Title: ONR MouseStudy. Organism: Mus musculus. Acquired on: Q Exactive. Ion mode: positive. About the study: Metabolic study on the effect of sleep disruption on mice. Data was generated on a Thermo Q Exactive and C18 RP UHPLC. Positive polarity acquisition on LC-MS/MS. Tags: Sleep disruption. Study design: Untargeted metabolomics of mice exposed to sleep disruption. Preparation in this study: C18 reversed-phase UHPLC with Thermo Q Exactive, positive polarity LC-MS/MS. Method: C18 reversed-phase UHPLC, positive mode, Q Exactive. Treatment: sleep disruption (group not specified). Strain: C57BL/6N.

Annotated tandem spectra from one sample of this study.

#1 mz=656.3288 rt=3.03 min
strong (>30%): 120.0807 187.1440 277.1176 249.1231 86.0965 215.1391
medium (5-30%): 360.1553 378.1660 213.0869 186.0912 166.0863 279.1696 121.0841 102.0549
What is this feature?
C33H46N5O9+; most likely C33H45N5O9 as [M+H]+. No structure assigned. Likely class: Carboxylic acids and derivatives. Estimated probability 1.00.
Ranked candidates for C33H45N5O9 [M+H]+: CCC(C)C(NC(=O)C(NC(=O)C(CCC(=O)O)NC(=O)C(N)Cc1ccccc1)C(C)O)C(=O)NC(Cc1ccccc1)C(=O)O (in silico): 0.07 | CC(C)CC(NC(=O)C(NC(=O)C(CCC(=O)O)NC(=O)C(N)Cc1ccccc1)C(C)O)C(=O)NC(Cc1ccccc1)C(=O)O (in silico): 0.06 | not listed: 0.87
Annotated peaks: 378.1660 C18H24N3O6+ | 360.1553 C18H22N3O5+ | 279.1696 C15H23N2O3+ | 277.1176 C14H17N2O4+ | 249.1231 C13H17N2O3+ | 215.1391 C10H19N2O3+ | 213.0869 C9H13N2O4+ | 187.1440 C9H19N2O2+ | 186.0912 C12H12NO+ | 166.0863 C9H12NO2+ | 120.0807 C8H10N+ | 102.0549 C4H8NO2+ | 86.0965 C5H12N+

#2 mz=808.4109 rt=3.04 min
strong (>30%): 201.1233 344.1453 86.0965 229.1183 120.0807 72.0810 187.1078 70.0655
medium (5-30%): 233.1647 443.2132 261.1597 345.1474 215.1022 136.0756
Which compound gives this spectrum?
C37H58N7O13+; most likely C37H57N7O13 as [M+H]+. No structure assigned. Likely class: Polypeptides. Estimated probability 0.99.
Annotated peaks: 261.1597 C15H21N2O2+ | 233.1647 C14H21N2O+ | 229.1183 C10H17N2O4+ | 215.1022 C9H15N2O4+ | 201.1233 C9H17N2O3+ | 187.1078 C8H15N2O3+ | 136.0756 C8H10NO+ | 120.0807 C8H10N+ | 86.0965 C5H12N+ | 72.0810 C4H10N+ | 70.0655 C4H8N+

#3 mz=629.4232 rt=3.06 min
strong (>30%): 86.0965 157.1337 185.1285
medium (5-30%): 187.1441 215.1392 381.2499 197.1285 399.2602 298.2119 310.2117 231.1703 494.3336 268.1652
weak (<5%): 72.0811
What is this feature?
C30H57N6O8+; most likely C30H56N6O8 as [M+H]+. No structure assigned. Estimated probability 0.98.
Annotated peaks: 494.3336 C25H44N5O5+ | 399.2602 C19H35N4O5+ | 310.2117 C16H28N3O3+ | 298.2119 C15H28N3O3+ | 268.1652 C13H22N3O3+ | 231.1703 C11H23N2O3+ | 215.1392 C10H19N2O3+ | 197.1285 C10H17N2O2+ | 187.1441 C9H19N2O2+ | 185.1285 C9H17N2O2+ | 157.1337 C8H17N2O+ | 86.0965 C5H12N+ | 72.0811 C4H10N+

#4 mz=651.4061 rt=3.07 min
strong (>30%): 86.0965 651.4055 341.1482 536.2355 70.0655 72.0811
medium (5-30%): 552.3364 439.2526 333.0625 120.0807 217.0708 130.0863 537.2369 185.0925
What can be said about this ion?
C30H56N6NaO8+; most likely C30H56N6O8 as [M+Na]+. No structure assigned. Another ion of the same compound would help confirm this. Estimated probability 0.92.
Annotated peaks: 651.4055 C30H56N6NaO8+ (precursor) | 185.0925 C8H13N2O3+ | 130.0863 C6H12NO2+ | 120.0807 C8H10N+ | 86.0965 C5H12N+ | 72.0811 C4H10N+ | 70.0655 C4H8N+

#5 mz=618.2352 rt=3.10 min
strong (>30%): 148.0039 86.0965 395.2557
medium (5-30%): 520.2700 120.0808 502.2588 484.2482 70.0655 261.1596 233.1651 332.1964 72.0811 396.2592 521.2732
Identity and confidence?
C26H45NNaO10S2+; most likely C26H45NO10S2 as [M+Na]+. No structure assigned. Likely class: Steroids and steroid derivatives. Estimated probability 0.95.
Ranked candidates for C26H45NO10S2 [M+Na]+: CC(CCC(=O)NCCS(=O)(=O)O)C1CCC2C3C(OS(=O)(=O)O)CC4CC(O)CCC4(C)C3CC(O)C12C: 0.10 | 3-Sulfocholyltaurine, CC(CCC(=O)NCCS(=O)(=O)O)C1CCC2C3C(O)CC4CC(OS(=O)(=O)O)CCC4(C)C3CC(O)C12C: 0.09 | CC(CCC(=O)NCCS(=O)(=O)O)C1CCC2C3C(OS(=O)(=O)O)C(O)C4CC(O)CCC4(C)C3CCC12C: 0.06 | not listed: 0.75
Annotated peaks: 520.2700 C26H43NNaO6S+ (loss of H2O4S) | 120.0808 C8H10N+ | 86.0965 C5H12N+ | 72.0811 C4H10N+ | 70.0655 C4H8N+

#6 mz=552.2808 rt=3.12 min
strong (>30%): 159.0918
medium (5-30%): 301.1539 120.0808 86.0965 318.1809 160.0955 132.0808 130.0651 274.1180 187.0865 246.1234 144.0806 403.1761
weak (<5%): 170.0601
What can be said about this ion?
C29H38N5O6+; most likely C29H37N5O6 as [M+H]+. No structure assigned. Likely class: Polypeptides. Estimated probability 0.99.
Annotated peaks: 403.1761 C23H23N4O3+ | 318.1809 C17H24N3O3+ | 301.1539 C17H21N2O3+ | 274.1180 C14H16N3O3+ | 246.1234 C13H16N3O2+ | 187.0865 C11H11N2O+ | 170.0601 C11H8NO+ | 159.0918 C10H11N2+ | 144.0806 C10H10N+ | 132.0808 C9H10N+ | 130.0651 C9H8N+ | 120.0808 C8H10N+ | 86.0965 C5H12N+

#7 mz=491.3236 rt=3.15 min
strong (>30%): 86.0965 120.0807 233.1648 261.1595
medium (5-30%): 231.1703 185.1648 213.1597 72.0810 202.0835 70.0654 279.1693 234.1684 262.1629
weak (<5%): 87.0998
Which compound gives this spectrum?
C26H43N4O5+; most likely C26H42N4O5 as [M+H]+. No structure assigned. Likely class: Polypeptides. Estimated probability 0.98.
Annotated peaks: 279.1693 C15H23N2O3+ | 261.1595 C15H21N2O2+ | 233.1648 C14H21N2O+ | 231.1703 C11H23N2O3+ | 213.1597 C11H21N2O2+ | 185.1648 C10H21N2O+ | 120.0807 C8H10N+ | 86.0965 C5H12N+ | 72.0810 C4H10N+ | 70.0654 C4H8N+

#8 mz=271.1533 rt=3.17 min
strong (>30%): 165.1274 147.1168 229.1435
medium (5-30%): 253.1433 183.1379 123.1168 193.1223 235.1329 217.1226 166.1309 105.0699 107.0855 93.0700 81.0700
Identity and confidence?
The ion is C14H23O5+. Estimated probability 1.00.
Annotated peaks: 253.1433 C14H21O4+ (loss of H2O) | 235.1329 C14H19O3+ (loss of 2 H2O) | 229.1435 C12H21O4+ (loss of C2H2O) | 217.1226 C14H17O2+ (loss of 3 H2O) | 193.1223 C12H17O2+ (loss of C2H6O3) | 183.1379 C11H19O2+ (loss of C3H4O3) | 165.1274 C11H17O+ | 147.1168 C11H15+ | 123.1168 C9H15+ | 107.0855 C8H11+ | 105.0699 C8H9+ | 93.0700 C7H9+ | 81.0700 C6H9+

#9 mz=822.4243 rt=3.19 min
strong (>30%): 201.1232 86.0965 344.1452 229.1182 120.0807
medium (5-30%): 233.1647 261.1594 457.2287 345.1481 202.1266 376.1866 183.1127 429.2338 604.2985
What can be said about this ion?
C38H60N7O13+; most likely C38H59N7O13 as [M+H]+. No structure assigned. Likely class: Polypeptides. Estimated probability 0.94.
Annotated peaks: 261.1594 C15H21N2O2+ | 233.1647 C14H21N2O+ | 229.1182 C10H17N2O4+ | 201.1232 C9H17N2O3+ | 183.1127 C9H15N2O2+ | 120.0807 C8H10N+ | 86.0965 C5H12N+

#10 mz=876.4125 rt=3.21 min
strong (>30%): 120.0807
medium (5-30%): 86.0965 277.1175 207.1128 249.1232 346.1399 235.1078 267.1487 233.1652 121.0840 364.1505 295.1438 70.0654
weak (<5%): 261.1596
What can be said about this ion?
The ion is C44H58N7O12+. Estimated probability 0.96.
Annotated peaks: 295.1438 C18H19N2O2+ | 277.1175 C14H17N2O4+ | 267.1487 C17H19N2O+ | 261.1596 C15H21N2O2+ | 249.1232 C13H17N2O3+ | 235.1078 C12H15N2O3+ | 233.1652 C14H21N2O+ | 207.1128 C11H15N2O2+ | 120.0807 C8H10N+ | 86.0965 C5H12N+ | 70.0654 C4H8N+

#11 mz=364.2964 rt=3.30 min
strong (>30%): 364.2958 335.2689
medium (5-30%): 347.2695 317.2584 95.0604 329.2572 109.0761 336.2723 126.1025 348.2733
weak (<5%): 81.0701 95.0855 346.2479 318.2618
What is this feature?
The ion is C21H38N3O2+. Estimated probability 0.99.
Annotated peaks: 364.2958 C21H38N3O2+ (precursor) | 347.2695 C21H35N2O2+ (loss of NH3) | 335.2689 C20H35N2O2+ (loss of CH3N) | 329.2572 C21H33N2O+ (loss of H2O + NH3) | 317.2584 C20H33N2O+ (loss of CH5NO) | 126.1025 C6H12N3+ | 109.0761 C6H9N2+ | 95.0855 C7H11+ | 95.0604 C5H7N2+ | 81.0701 C6H9+

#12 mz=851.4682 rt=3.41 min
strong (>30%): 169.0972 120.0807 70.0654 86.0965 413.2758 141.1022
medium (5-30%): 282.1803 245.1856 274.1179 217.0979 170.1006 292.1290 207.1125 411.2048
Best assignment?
The ion is C43H63N8O10+. Estimated probability 0.90.
Annotated peaks: 282.1803 C14H24N3O3+ | 274.1179 C14H16N3O3+ | 245.1856 C12H25N2O3+ | 217.0979 C12H13N2O2+ | 207.1125 C11H15N2O2+ | 169.0972 C8H13N2O2+ | 141.1022 C7H13N2O+ | 120.0807 C8H10N+ | 86.0965 C5H12N+ | 70.0654 C4H8N+

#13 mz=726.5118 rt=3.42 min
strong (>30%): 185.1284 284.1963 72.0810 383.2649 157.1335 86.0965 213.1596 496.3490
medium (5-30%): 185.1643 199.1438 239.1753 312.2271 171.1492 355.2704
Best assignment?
C36H68N7O8+; most likely C36H67N7O8 as [M+H]+. No structure assigned. Likely class: Carboxylic acids and derivatives. Estimated probability 0.98.
Annotated peaks: 496.3490 C25H46N5O5+ | 355.2704 C18H35N4O3+ | 312.2271 C16H30N3O3+ | 284.1963 C14H26N3O3+ | 239.1753 C13H23N2O2+ | 213.1596 C11H21N2O2+ | 199.1438 C10H19N2O2+ | 185.1643 C10H21N2O+ | 185.1284 C9H17N2O2+ | 171.1492 C9H19N2O+ | 157.1335 C8H17N2O+ | 86.0965 C5H12N+ | 72.0810 C4H10N+

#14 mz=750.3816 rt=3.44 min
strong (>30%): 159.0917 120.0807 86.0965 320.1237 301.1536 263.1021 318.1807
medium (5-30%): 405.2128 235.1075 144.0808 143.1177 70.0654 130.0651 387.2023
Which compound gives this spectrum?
C38H52N7O9+; most likely C38H51N7O9 as [M+H]+. No structure assigned. Likely class: Polypeptides. Estimated probability 0.96.
Annotated peaks: 318.1807 C17H24N3O3+ | 301.1536 C17H21N2O3+ | 263.1021 C13H15N2O4+ | 235.1075 C12H15N2O3+ | 159.0917 C10H11N2+ | 144.0808 C10H10N+ | 143.1177 C7H15N2O+ | 130.0651 C9H8N+ | 120.0807 C8H10N+ | 86.0965 C5H12N+ | 70.0654 C4H8N+

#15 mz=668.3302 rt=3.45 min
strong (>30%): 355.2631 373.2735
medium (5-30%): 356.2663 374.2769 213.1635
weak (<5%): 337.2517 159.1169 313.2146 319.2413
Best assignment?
C30H54NO13S+; most likely C30H50O13S as [M+NH4]+. No structure assigned. Likely class: Steroids and steroid derivatives. Estimated probability 0.96.
Annotated peaks: 373.2735 C24H37O3+ | 355.2631 C24H35O2+ | 337.2517 C24H33O+ | 213.1635 C16H21+

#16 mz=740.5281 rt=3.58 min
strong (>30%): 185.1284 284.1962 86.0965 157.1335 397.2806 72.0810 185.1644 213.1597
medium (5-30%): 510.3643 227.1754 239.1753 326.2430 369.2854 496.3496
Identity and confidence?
C37H70N7O8+; most likely C37H69N7O8 as [M+H]+. No structure assigned. Likely class: Carboxylic acids and derivatives. Estimated probability 0.99.
Annotated peaks: 510.3643 C26H48N5O5+ | 496.3496 C25H46N5O5+ | 369.2854 C19H37N4O3+ | 326.2430 C17H32N3O3+ | 284.1962 C14H26N3O3+ | 239.1753 C13H23N2O2+ | 227.1754 C12H23N2O2+ | 213.1597 C11H21N2O2+ | 185.1644 C10H21N2O+ | 185.1284 C9H17N2O2+ | 157.1335 C8H17N2O+ | 86.0965 C5H12N+ | 72.0810 C4H10N+

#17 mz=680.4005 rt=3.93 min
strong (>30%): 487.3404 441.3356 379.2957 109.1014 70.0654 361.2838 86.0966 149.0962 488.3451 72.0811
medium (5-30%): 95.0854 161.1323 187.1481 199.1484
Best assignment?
The ion is C36H58NO11+. Estimated probability 0.98.
Annotated peaks: 487.3404 C30H47O5+ | 441.3356 C29H45O3+ | 199.1484 C15H19+ | 187.1481 C14H19+ | 161.1323 C12H17+ | 149.0962 C10H13O+ | 109.1014 C8H13+ | 95.0854 C7H11+

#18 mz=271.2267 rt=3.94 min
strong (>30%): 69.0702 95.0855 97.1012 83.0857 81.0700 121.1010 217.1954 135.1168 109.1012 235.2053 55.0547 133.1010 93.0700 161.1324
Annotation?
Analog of Nephrosteranic acid (CCCCCCCCCCCC1OC(=O)C(C)C1C(=O)O); mass difference -27.9949, -CO. That gives C16H30O3 ([M+H]+). The scaffold is a hypothesis.
Annotated peaks: 235.2053 C16H27O+ (loss of 2 H2O) | 217.1954 C16H25+ (loss of 3 H2O) | 135.1168 C10H15+ | 133.1010 C10H13+ | 121.1010 C9H13+ | 109.1012 C8H13+ | 97.1012 C7H13+ | 95.0855 C7H11+ | 93.0700 C7H9+ | 83.0857 C6H11+ | 81.0700 C6H9+ | 69.0702 C5H9+ | 55.0547 C4H7+

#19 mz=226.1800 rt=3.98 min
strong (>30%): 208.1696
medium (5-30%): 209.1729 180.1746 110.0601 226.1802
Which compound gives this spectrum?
C13H24NO2+; most likely C13H23NO2 as [M+H]+. No structure assigned. Estimated probability 0.81.
Annotated peaks: 226.1802 C13H24NO2+ (precursor) | 208.1696 C13H22NO+ (loss of H2O) | 180.1746 C12H22N+ (loss of CH2O2) | 110.0601 C6H8NO+

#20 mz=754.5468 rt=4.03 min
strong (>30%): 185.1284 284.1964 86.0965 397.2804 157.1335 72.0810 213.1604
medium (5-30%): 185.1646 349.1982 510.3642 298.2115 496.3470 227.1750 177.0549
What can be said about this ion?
C38H72N7O8+; most likely C38H71N7O8 as [M+H]+. No structure assigned. Estimated probability 0.96.
Annotated peaks: 510.3642 C26H48N5O5+ | 298.2115 C15H28N3O3+ | 284.1964 C14H26N3O3+ | 227.1750 C12H23N2O2+ | 213.1604 C11H21N2O2+ | 185.1646 C10H21N2O+ | 185.1284 C9H17N2O2+ | 177.0549 C10H9O3+ | 157.1335 C8H17N2O+ | 86.0965 C5H12N+ | 72.0810 C4H10N+

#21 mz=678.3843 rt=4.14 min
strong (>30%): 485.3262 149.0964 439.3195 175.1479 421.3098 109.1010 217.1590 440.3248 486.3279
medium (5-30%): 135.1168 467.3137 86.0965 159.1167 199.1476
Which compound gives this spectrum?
The ion is C36H56NO11+. Estimated probability 0.99.
Annotated peaks: 485.3262 C30H45O5+ | 467.3137 C30H43O4+ | 439.3195 C29H43O3+ | 421.3098 C29H41O2+ | 217.1590 C15H21O+ | 199.1476 C15H19+ | 175.1479 C13H19+ | 159.1167 C12H15+ | 149.0964 C10H13O+ | 135.1168 C10H15+ | 109.1010 C8H13+

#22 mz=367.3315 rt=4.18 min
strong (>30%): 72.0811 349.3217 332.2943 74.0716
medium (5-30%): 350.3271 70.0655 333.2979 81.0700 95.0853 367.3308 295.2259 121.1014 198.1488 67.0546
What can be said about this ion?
The ion is C22H43N2O2+. Estimated probability 0.99.
Annotated peaks: 367.3308 C22H43N2O2+ (precursor) | 349.3217 C22H41N2O+ (loss of H2O) | 332.2943 C22H38NO+ (loss of H2O + NH3) | 198.1488 C11H20NO2+ | 121.1014 C9H13+ | 95.0853 C7H11+ | 81.0700 C6H9+ | 72.0811 C4H10N+ | 70.0655 C4H8N+ | 67.0546 C5H7+

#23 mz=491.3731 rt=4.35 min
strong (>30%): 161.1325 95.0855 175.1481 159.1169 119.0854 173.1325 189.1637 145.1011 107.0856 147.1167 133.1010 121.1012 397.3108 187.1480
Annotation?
The ion is C30H51O5+. Likely class: Prenol lipids. Estimated probability 1.00.
Annotated peaks: 397.3108 C27H41O2+ (loss of C3H10O3) | 189.1637 C14H21+ | 187.1480 C14H19+ | 175.1481 C13H19+ | 173.1325 C13H17+ | 161.1325 C12H17+ | 159.1169 C12H15+ | 147.1167 C11H15+ | 145.1011 C11H13+ | 133.1010 C10H13+ | 121.1012 C9H13+ | 119.0854 C9H11+ | 107.0856 C8H11+ | 95.0855 C7H11+

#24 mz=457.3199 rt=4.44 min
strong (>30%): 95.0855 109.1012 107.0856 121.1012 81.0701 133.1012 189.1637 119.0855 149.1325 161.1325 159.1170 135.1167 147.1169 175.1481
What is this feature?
Level 4: C31H40N2O | [M+H]+.
Annotated peaks: 189.1637 C14H21+ | 175.1481 C13H19+ | 161.1325 C12H17+ | 159.1170 C12H15+ | 149.1325 C11H17+ | 147.1169 C11H15+ | 135.1167 C10H15+ | 133.1012 C10H13+ | 121.1012 C9H13+ | 119.0855 C9H11+ | 109.1012 C8H13+ | 107.0856 C8H11+ | 95.0855 C7H11+ | 81.0701 C6H9+

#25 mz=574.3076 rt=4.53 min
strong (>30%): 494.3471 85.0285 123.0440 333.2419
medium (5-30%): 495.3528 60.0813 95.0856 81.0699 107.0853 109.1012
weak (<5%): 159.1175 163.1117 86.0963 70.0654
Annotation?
C28H48NO9S+; most likely C28H47NO9S as [M+H]+. No structure assigned. Estimated probability 0.95.
Ranked candidates for C28H47NO9S [M+H]+: C[N+](C)(C)CC(CC(=O)[O-])OC(=O)CCCCCCCCCCCCCCc1cc(O)cc(OS(=O)(=O)O)c1 (in silico): 0.22 | not listed: 0.78
Annotated peaks: 494.3471 C28H48NO6+ (loss of SO3) | 333.2419 C21H33O3+ | 163.1117 C11H15O+ | 159.1175 C12H15+ | 123.0440 C7H7O2+ | 109.1012 C8H13+ | 107.0853 C8H11+ | 95.0856 C7H11+ | 86.0963 C5H12N+ | 85.0285 C4H5O2+ | 81.0699 C6H9+ | 70.0654 C4H8N+ | 60.0813 C3H10N+

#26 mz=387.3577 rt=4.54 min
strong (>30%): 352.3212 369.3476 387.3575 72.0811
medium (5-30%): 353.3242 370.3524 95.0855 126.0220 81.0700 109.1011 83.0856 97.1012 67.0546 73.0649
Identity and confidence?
C22H47N2O3+; most likely C22H46N2O3 as [M+H]+. No structure assigned. Estimated probability 0.97.
Ranked candidates for C22H46N2O3 [M+H]+: CCCCCCCCC(O)C(O)CCCCCCCC(=O)NCCCCN (in silico): 0.11 | not listed: 0.89
Annotated peaks: 387.3575 C22H47N2O3+ (precursor) | 369.3476 C22H45N2O2+ (loss of H2O) | 352.3212 C22H42NO2+ (loss of H2O + NH3) | 109.1011 C8H13+ | 97.1012 C7H13+ | 95.0855 C7H11+ | 83.0856 C6H11+ | 81.0700 C6H9+ | 73.0649 C4H9O+ | 72.0811 C4H10N+ | 67.0546 C5H7+

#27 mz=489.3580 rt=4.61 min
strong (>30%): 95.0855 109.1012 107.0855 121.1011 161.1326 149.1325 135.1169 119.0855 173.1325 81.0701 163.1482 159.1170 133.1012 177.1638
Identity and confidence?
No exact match. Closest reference: a known compound, CC(=CCCC(C)C1CCC2(C)C3=CCC4C(C)(C)C(=O)CCC4(C)C3CCC12C)C(=O)O ([M+H]+ 455.3520), shifted by +34.0055 (+H2O2). Likely C30H48O5, observed as [M+H]+. Probably two hydroxyls across a double bond; the site is not known. The scaffold is a hypothesis.
Annotated peaks: 173.1325 C13H17+ | 163.1482 C12H19+ | 161.1326 C12H17+ | 159.1170 C12H15+ | 149.1325 C11H17+ | 135.1169 C10H15+ | 133.1012 C10H13+ | 121.1011 C9H13+ | 119.0855 C9H11+ | 109.1012 C8H13+ | 107.0855 C8H11+ | 95.0855 C7H11+ | 81.0701 C6H9+

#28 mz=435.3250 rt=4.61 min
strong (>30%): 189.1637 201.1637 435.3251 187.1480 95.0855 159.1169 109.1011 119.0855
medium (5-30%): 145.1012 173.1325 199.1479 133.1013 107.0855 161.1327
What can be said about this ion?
The ion is C30H43O2+. Estimated probability 1.00.
Annotated peaks: 435.3251 C30H43O2+ (precursor) | 201.1637 C15H21+ | 199.1479 C15H19+ | 189.1637 C14H21+ | 187.1480 C14H19+ | 173.1325 C13H17+ | 161.1327 C12H17+ | 159.1169 C12H15+ | 145.1012 C11H13+ | 133.1013 C10H13+ | 119.0855 C9H11+ | 109.1011 C8H13+ | 107.0855 C8H11+ | 95.0855 C7H11+

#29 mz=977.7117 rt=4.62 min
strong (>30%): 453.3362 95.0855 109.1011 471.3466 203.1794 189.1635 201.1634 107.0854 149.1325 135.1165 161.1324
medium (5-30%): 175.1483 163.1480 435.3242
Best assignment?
The ion is C60H97O10+. Estimated probability 0.93.
Annotated peaks: 471.3466 C30H47O4+ | 453.3362 C30H45O3+ | 435.3242 C30H43O2+ | 203.1794 C15H23+ | 201.1634 C15H21+ | 189.1635 C14H21+ | 175.1483 C13H19+ | 163.1480 C12H19+ | 161.1324 C12H17+ | 149.1325 C11H17+ | 135.1165 C10H15+ | 109.1011 C8H13+ | 107.0854 C8H11+ | 95.0855 C7H11+

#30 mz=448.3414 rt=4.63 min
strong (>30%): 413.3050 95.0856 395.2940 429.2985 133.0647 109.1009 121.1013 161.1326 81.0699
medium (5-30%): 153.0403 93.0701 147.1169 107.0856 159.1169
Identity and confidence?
C27H46NO4+; most likely C27H42O4 as [M+NH4]+. No structure assigned. Estimated probability 0.98.
Annotated peaks: 413.3050 C27H41O3+ (loss of H2O + NH3) | 395.2940 C27H39O2+ (loss of 2 H2O + NH3) | 161.1326 C12H17+ | 159.1169 C12H15+ | 147.1169 C11H15+ | 133.0647 C9H9O+ | 121.1013 C9H13+ | 109.1009 C8H13+ | 107.0856 C8H11+ | 95.0856 C7H11+ | 93.0701 C7H9+ | 81.0699 C6H9+
